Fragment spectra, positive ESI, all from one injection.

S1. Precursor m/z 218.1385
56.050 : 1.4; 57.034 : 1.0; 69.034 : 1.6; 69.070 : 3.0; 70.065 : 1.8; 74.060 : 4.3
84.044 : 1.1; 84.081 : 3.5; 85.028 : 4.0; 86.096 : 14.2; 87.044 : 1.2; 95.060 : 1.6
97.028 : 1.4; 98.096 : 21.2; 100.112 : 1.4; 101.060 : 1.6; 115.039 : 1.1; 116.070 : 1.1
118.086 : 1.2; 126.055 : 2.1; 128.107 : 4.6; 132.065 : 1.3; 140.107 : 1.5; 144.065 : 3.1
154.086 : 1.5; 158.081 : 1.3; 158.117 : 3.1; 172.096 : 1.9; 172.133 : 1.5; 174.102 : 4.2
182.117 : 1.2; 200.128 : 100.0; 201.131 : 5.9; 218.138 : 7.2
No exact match. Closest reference: a known compound, O=CC(NC1CCCC1)C(O)C(O)C(O)CO ([M+H]+ 248.1492), shifted by -30.0106 (-CH2O). (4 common, 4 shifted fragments) Likely C10H19NO4, observed as [M+H]+. The scaffold is a hypothesis. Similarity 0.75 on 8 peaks. Eluted at 0.4 min.

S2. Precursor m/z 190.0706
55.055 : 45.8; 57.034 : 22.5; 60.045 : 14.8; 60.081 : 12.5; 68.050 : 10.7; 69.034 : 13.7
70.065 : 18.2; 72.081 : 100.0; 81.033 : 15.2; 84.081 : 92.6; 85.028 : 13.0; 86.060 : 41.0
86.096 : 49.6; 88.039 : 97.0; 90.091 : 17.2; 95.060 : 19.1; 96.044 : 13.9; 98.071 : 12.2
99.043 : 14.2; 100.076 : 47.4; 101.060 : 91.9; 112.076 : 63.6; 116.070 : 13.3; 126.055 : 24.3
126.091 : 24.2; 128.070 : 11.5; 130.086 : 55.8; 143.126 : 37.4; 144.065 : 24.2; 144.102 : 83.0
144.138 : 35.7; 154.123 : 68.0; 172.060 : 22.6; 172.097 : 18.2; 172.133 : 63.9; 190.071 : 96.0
Ion C7H12NO5+, likely [M+H]+ of C7H11NO5; structure open. Estimated probability 0.81. Eluted at 0.4 min.

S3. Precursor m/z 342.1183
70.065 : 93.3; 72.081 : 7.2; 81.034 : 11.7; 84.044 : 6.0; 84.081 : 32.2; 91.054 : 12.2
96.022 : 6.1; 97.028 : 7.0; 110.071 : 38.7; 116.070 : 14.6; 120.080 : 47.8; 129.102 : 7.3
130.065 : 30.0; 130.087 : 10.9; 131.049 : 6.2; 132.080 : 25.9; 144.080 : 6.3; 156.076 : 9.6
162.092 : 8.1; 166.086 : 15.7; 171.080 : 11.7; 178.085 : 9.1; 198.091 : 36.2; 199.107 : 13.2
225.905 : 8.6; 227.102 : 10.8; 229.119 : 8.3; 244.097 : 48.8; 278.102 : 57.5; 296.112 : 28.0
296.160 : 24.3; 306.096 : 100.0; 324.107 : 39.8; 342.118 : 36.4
Main product ions: 324.107 C15H18NO7+, 306.096 C15H16NO6+, 278.102 C14H16NO5+, 244.097 C14H14NO3+, 120.080 C8H10N+, 70.065 C4H8N+. Ion C15H20NO8+, likely [M+H]+ of C15H19NO8; structure open. Estimated probability 0.95. Eluted at 0.5 min.
Possible structures for C15H19NO8 [M+H]+ (probability): O=C(O)C(Cc1ccccc1)NC(=O)C1OC(O)C(O)C(O)C1O (in silico), p=0.15; O=CC(O)C(O)C(O)C(O)C(=O)NC(Cc1ccccc1)C(=O)O (in silico), p=0.03; none of these, p=0.82

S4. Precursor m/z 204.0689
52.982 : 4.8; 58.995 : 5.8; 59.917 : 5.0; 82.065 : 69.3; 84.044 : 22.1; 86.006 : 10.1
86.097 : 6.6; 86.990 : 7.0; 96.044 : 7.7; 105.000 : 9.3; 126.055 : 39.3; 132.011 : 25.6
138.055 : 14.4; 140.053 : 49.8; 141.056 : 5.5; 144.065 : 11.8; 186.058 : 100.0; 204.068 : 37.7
Ion formula C8H14NO3S+; adduct and structure open. Likely class: Carboxylic acids and derivatives. Estimated probability 0.93. Eluted at 0.7 min.

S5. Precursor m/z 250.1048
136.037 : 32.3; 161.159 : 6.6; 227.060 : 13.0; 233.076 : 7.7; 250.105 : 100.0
Ion formula C11H17NNaO4+; adduct and structure open. Estimated probability 0.94. Eluted at 3.3 min.

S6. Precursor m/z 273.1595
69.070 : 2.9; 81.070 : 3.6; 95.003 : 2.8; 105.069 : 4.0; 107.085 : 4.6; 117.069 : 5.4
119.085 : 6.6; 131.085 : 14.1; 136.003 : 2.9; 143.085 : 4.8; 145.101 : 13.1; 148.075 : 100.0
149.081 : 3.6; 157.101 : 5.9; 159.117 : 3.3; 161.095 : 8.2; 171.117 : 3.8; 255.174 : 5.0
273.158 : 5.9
Tentative composition C16H21N2O2+. Possibly formed in the source. Estimated probability 0.86. Eluted at 3.5 min.

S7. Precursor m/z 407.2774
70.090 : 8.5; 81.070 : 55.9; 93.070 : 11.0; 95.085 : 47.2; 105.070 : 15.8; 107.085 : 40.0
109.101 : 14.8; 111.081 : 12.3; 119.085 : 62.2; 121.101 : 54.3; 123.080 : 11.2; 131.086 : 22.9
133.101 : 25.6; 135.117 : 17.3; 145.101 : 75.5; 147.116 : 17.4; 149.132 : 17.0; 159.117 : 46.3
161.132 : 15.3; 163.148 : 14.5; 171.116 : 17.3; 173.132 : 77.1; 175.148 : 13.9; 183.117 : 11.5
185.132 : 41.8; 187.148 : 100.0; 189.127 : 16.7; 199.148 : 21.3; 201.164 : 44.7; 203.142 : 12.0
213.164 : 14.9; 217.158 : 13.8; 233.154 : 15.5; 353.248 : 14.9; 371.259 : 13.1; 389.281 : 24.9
Tentative composition C24H39O5+. This ion alone may not settle the call. Estimated probability 0.70. Eluted at 4.7 min.

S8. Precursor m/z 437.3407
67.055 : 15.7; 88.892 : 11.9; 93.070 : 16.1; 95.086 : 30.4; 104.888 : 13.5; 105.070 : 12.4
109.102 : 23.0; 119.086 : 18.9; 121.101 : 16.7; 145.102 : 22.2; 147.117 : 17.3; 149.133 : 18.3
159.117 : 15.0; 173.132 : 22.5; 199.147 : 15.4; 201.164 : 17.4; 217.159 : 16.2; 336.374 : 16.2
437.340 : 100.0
Ion formula C30H45O2+; adduct and structure open. Estimated probability 0.99. Eluted at 6.0 min.

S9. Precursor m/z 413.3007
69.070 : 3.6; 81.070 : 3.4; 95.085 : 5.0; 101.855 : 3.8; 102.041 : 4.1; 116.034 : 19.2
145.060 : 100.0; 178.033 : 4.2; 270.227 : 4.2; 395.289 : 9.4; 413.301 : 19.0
Tentative composition C22H41N2O5+. Likely class: Carboxylic acids and derivatives. Estimated probability 0.79. Eluted at 6.3 min.

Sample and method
Species: Mus musculus
Acquired on: Q Exactive
Latitude and longitude as deposited: 42.06 N, 87.67 W
Method: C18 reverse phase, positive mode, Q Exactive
Treatment: BBS (control)
Extract: methanol-water (1:1)
Sleep: ad libitum
Strain: C57BL/6N
Material: stool
Time: necropsy
Dataset: ONR Primary - Stool
Tags: sleep, GNPS, ONR, Stool, Metabolomics
Repository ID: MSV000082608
